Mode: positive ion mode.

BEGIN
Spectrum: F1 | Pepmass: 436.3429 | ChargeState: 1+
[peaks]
81.0703   820 C6H9+
95.0856   900 C7H11+
107.0858   811 C8H11+
109.1017   758 C8H13+
119.0858   979 C9H11+
171.1171   669 C13H15+
173.1321   755 C13H17+
187.1481   676 C14H19+
210.1863   999 C13H24NO+
436.3455   928 precursor
END
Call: Tentative composition C26H46NO4+. Observed at 5.0 min.

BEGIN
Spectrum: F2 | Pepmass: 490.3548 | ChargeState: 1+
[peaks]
95.0857   367 C7H11+
109.1014   249 C8H13+
121.1012   365 C9H13+
149.1328   274 C11H17+
177.1639   940 C13H21+
189.1638   238 C14H21+
297.1668   372
357.2793   999 C24H37O2+
409.3111   263 C28H41O2+ (loss of CH7NO3)
455.3163   247 C29H43O4+ (loss of H2O + NH3)
END
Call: C29H48NO5+; most likely C29H44O5 as [M+NH4]+. No structure assigned. Observed at 5.0 min.

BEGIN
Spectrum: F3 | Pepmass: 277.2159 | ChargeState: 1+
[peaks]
67.0547   338 C5H7+
79.0546   277 C6H7+
81.0701   414 C6H9+
93.0700   520 C7H9+
95.0856   260 C7H11+
107.0856   331 C8H11+
121.1012   548 C9H13+
135.1169   557 C10H15+
235.1688   246 C15H23O2+ (loss of C3H6)
277.2159   999 precursor
END
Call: Ion formula C18H29O2+; adduct and structure open. Likely class: Fatty Acyls. Observed at 4.9 min.

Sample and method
Source: Mus musculus
MS platform: Q Exactive
Study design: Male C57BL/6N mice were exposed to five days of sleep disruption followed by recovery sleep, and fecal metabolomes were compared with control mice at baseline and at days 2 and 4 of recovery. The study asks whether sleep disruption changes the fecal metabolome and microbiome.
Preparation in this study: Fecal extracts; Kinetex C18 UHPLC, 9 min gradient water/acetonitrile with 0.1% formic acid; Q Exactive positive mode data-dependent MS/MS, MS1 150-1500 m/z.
Method: C18 UHPLC, Q Exactive, positive mode
Material: feces
Strain: C57BL/6N
Dataset: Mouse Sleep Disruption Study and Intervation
Tags: Sleep Disruption
